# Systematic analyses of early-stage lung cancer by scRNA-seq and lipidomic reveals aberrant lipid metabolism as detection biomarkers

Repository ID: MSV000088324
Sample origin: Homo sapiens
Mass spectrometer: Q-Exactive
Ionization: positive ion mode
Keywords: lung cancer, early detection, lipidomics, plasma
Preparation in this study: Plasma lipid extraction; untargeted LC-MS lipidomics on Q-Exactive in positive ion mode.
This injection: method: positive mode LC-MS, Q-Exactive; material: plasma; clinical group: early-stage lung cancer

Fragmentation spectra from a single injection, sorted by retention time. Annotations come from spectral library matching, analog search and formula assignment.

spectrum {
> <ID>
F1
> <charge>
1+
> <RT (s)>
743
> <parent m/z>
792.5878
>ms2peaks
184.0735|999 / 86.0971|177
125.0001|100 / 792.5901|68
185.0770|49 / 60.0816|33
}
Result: Lipid: PC O-38:6 (C46H82NO7P, [M+H]+).
Annotated peaks: 86.0971: C5H12N+ | 125.0001: C2H6O4P+ | 792.5901: C46H83NO7P+ (precursor)

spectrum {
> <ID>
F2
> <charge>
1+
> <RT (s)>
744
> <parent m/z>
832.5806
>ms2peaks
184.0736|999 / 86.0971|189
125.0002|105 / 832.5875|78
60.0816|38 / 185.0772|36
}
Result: Fragments are those of a phosphatidylcholine. Mass fits PC 40:7, C48H82NO8P, as [M+H]+.
Annotated peaks: 86.0971: C5H12N+ | 125.0002: C2H6O4P+ | 832.5875: C48H83NO8P+ (precursor)

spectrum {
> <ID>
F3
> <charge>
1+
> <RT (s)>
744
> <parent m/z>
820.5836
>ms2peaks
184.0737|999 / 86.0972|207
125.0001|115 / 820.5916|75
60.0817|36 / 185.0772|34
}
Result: Composition C47H83NO8P+; not identified further.
Annotated peaks: 86.0972: C5H12N+ | 125.0001: C2H6O4P+ | 820.5916: C47H83NO8P+ (precursor)

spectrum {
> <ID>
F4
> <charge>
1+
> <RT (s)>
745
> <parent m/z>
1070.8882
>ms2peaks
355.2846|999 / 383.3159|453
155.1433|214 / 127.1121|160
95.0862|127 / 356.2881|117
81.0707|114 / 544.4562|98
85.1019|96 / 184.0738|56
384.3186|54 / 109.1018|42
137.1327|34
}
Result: Tentative composition C62H120NO12+.
Annotated peaks: 81.0707: C6H9+ | 85.1019: C6H13+ | 95.0862: C7H11+ | 109.1018: C8H13+ | 127.1121: C8H15O+ | 155.1433: C10H19O+ | 355.2846: C21H39O4+ | 383.3159: C23H43O4+

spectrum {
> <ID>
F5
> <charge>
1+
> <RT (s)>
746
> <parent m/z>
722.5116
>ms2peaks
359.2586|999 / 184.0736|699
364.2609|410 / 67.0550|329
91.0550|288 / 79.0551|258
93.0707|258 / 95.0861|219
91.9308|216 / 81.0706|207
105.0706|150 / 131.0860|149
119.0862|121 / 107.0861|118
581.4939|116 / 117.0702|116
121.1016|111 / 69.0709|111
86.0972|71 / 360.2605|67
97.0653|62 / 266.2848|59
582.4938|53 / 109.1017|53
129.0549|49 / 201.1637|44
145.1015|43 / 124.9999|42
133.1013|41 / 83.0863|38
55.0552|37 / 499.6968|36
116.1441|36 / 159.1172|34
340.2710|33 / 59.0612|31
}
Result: Composition C41H73NO7P+; not identified further.
Annotated peaks: 67.0550: C5H7+ | 69.0709: C5H9+ | 79.0551: C6H7+ | 81.0706: C6H9+ | 86.0972: C5H12N+ | 91.0550: C7H7+ | 93.0707: C7H9+ | 95.0861: C7H11+ | 97.0653: C6H9O+ | 105.0706: C8H9+ | 107.0861: C8H11+ | 109.1017: C8H13+ | 117.0702: C9H9+ | 119.0862: C9H11+ | 121.1016: C9H13+ | 124.9999: C2H6O4P+ | 129.0549: C6H9O3+ | 131.0860: C10H11+ | 133.1013: C10H13+ | 145.1015: C11H13+ | 201.1637: C15H21+ | 266.2848: C18H36N+ | 359.2586: C23H35O3+ | 364.2609: C18H39NO4P+ | 582.4938: C38H64NO3+

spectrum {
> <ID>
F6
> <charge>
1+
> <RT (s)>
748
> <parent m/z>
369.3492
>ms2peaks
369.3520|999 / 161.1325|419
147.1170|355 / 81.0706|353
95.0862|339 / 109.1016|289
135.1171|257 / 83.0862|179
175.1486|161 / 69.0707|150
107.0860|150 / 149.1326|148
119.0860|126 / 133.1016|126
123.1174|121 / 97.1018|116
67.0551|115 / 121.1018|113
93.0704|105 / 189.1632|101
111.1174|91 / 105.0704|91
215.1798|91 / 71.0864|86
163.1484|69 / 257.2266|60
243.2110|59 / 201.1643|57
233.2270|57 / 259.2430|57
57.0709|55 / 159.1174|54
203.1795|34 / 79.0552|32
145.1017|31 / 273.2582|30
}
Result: Composition C27H45+; not identified further. Likely class: Steroids and steroid derivatives.
Annotated peaks: 57.0709: C4H9+ | 67.0551: C5H7+ | 69.0707: C5H9+ | 71.0864: C5H11+ | 79.0552: C6H7+ | 81.0706: C6H9+ | 83.0862: C6H11+ | 93.0704: C7H9+ | 95.0862: C7H11+ | 97.1018: C7H13+ | 105.0704: C8H9+ | 107.0860: C8H11+ | 109.1016: C8H13+ | 111.1174: C8H15+ | 119.0860: C9H11+ | 121.1018: C9H13+ | 123.1174: C9H15+ | 133.1016: C10H13+ | 135.1171: C10H15+ | 145.1017: C11H13+ | 147.1170: C11H15+ | 149.1326: C11H17+ | 159.1174: C12H15+ | 161.1325: C12H17+ | 163.1484: C12H19+ | 175.1486: C13H19+ | 189.1632: C14H21+ | 201.1643: C15H21+ | 203.1795: C15H23+ | 215.1798: C16H23+ | 233.2270: C17H29+ | 243.2110: C18H27+ | 257.2266: C19H29+ | 259.2430: C19H31+ | 273.2582: C20H33+ loss of C7H12 | 369.3520: C27H45+ (precursor)

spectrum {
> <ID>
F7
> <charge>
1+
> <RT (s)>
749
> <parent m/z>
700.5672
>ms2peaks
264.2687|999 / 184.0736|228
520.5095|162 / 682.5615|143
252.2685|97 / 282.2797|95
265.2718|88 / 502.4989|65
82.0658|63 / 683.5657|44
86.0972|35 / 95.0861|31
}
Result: Tentative: HexCer 18:1;O2/16:0 (C40H77NO8, [M+H]+).
Annotated peaks: 252.2685: C17H34N+ | 264.2687: C18H34N+ | 282.2797: C18H36NO+ | 502.4989: C34H64NO+ | 520.5095: C34H66NO2+ | 682.5615: C40H76NO7+ loss of H2O

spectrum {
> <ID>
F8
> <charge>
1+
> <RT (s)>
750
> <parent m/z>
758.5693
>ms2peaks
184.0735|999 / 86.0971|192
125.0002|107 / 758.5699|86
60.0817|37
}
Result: [M+H]+ of PC 34:2, C42H80NO8P (rule-based lipid annotation). Sum composition; the individual chains are not resolved.
Annotated peaks: 86.0971: C5H12N+ | 125.0002: C2H6O4P+ | 758.5699: C42H81NO8P+ (precursor)

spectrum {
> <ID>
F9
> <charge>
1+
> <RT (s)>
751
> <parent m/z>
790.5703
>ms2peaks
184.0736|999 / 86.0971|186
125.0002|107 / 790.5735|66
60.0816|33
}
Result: ether phosphatidylcholine; PC O-38:7; C46H80NO7P; [M+H]+.
Annotated peaks: 86.0971: C5H12N+ | 125.0002: C2H6O4P+ | 790.5735: C46H81NO7P+ (precursor)

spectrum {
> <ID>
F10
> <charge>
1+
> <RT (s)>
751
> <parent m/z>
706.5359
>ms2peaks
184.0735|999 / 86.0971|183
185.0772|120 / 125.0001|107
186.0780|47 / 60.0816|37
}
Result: Level 3: PC 30:0 | C38H76NO8P | [M+H]+. Only the total of carbons and double bonds is known.
Annotated peaks: 86.0971: C5H12N+ | 125.0001: C2H6O4P+

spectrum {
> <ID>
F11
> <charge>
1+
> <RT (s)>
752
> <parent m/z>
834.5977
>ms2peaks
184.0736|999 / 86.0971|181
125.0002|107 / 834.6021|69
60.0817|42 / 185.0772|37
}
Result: Fragments are those of a phosphatidylcholine. Mass fits PC 40:6, C48H84NO8P, as [M+H]+.
Annotated peaks: 60.0817: C3H10N+ | 86.0971: C5H12N+ | 125.0002: C2H6O4P+ | 834.6021: C48H85NO8P+ (precursor)

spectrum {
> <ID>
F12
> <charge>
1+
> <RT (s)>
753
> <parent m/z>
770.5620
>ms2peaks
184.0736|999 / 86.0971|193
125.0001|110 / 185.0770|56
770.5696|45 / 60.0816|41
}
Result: Ion C43H81NO8P+, likely [M+H]+ of C43H80NO8P; structure open. Likely class: Glycerophospholipids.
Annotated peaks: 60.0816: C3H10N+ | 86.0971: C5H12N+ | 125.0001: C2H6O4P+ | 770.5696: C43H81NO8P+ (precursor)

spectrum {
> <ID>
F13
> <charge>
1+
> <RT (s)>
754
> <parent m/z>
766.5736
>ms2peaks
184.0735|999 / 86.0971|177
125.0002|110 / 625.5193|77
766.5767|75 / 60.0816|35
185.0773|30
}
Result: ether phosphatidylcholine; PC O-36:5; C44H80NO7P; [M+H]+.
Annotated peaks: 86.0971: C5H12N+ | 125.0002: C2H6O4P+ | 766.5767: C44H81NO7P+ (precursor)

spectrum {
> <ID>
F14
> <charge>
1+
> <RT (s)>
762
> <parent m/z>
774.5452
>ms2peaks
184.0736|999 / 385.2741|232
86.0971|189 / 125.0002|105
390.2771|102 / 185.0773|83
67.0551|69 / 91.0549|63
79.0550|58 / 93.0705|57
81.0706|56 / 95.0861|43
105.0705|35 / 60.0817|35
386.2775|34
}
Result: Composition C45H77NO7P+; not identified further.
Annotated peaks: 67.0551: C5H7+ | 79.0550: C6H7+ | 81.0706: C6H9+ | 86.0971: C5H12N+ | 91.0549: C7H7+ | 93.0705: C7H9+ | 95.0861: C7H11+ | 125.0002: C2H6O4P+ | 390.2771: C20H41NO4P+

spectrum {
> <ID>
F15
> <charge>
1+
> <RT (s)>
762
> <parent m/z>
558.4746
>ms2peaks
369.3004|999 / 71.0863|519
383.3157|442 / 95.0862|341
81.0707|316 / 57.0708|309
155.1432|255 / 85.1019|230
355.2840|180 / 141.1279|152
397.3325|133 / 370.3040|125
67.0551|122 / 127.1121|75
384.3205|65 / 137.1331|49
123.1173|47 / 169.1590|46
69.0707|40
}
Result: Ion C32H64NO6+, likely [M+NH4]+ of C32H60O6; structure open.
Annotated peaks: 57.0708: C4H9+ | 67.0551: C5H7+ | 69.0707: C5H9+ | 71.0863: C5H11+ | 81.0707: C6H9+ | 85.1019: C6H13+ | 95.0862: C7H11+ | 123.1173: C9H15+ | 127.1121: C8H15O+ | 137.1331: C10H17+ | 141.1279: C9H17O+ | 155.1432: C10H19O+ | 169.1590: C11H21O+ | 355.2840: C21H39O4+ | 369.3004: C22H41O4+ | 383.3157: C23H43O4+ | 397.3325: C24H45O4+

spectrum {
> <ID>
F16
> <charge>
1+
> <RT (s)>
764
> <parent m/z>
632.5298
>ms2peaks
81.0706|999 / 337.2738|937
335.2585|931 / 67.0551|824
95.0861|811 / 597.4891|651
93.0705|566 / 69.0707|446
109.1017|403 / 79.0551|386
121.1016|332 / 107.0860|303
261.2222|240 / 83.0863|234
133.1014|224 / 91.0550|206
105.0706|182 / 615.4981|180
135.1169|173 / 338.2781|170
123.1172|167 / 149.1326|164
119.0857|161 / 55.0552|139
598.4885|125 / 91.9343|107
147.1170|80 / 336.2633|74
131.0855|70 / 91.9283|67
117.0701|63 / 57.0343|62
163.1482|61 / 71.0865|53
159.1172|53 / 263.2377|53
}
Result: Tentative composition C39H70NO5+.
Annotated peaks: 55.0552: C4H7+ | 57.0343: C3H5O+ | 67.0551: C5H7+ | 69.0707: C5H9+ | 71.0865: C5H11+ | 79.0551: C6H7+ | 81.0706: C6H9+ | 83.0863: C6H11+ | 91.0550: C7H7+ | 93.0705: C7H9+ | 95.0861: C7H11+ | 105.0706: C8H9+ | 107.0860: C8H11+ | 109.1017: C8H13+ | 117.0701: C9H9+ | 119.0857: C9H11+ | 121.1016: C9H13+ | 123.1172: C9H15+ | 131.0855: C10H11+ | 133.1014: C10H13+ | 135.1169: C10H15+ | 147.1170: C11H15+ | 149.1326: C11H17+ | 159.1172: C12H15+ | 163.1482: C12H19+ | 261.2222: C18H29O+ | 263.2377: C18H31O+ | 335.2585: C21H35O3+ | 337.2738: C21H37O3+ | 597.4891: C39H65O4+ loss of H2O + NH3 | 598.4885: C38H64NO4+ loss of CH6O | 615.4981: C39H67O5+ loss of NH3

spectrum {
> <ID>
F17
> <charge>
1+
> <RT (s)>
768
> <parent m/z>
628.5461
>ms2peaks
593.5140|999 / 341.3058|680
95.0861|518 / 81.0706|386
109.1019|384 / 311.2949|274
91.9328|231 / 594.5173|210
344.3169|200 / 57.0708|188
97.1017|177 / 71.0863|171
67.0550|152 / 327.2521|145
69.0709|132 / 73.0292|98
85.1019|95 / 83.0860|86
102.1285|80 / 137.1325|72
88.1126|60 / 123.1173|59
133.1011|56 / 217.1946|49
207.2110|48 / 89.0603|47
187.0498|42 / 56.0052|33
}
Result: Composition C37H74NO6+; not identified further.
Annotated peaks: 57.0708: C4H9+ | 67.0550: C5H7+ | 69.0709: C5H9+ | 71.0863: C5H11+ | 73.0292: C3H5O2+ | 81.0706: C6H9+ | 83.0860: C6H11+ | 85.1019: C6H13+ | 95.0861: C7H11+ | 97.1017: C7H13+ | 109.1019: C8H13+ | 123.1173: C9H15+ | 133.1011: C10H13+ | 137.1325: C10H17+ | 207.2110: C15H27+ | 217.1946: C16H25+ | 311.2949: C20H39O2+ | 327.2521: C19H35O4+ | 341.3058: C21H41O3+ | 344.3169: C20H42NO3+ | 593.5140: C37H69O5+ loss of H2O + NH3

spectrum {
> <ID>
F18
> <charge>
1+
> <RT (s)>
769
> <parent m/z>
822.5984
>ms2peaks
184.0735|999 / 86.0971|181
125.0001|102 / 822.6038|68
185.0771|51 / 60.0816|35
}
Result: Composition C47H85NO8P+; not identified further.
Annotated peaks: 86.0971: C5H12N+ | 125.0001: C2H6O4P+ | 822.6038: C47H85NO8P+ (precursor)
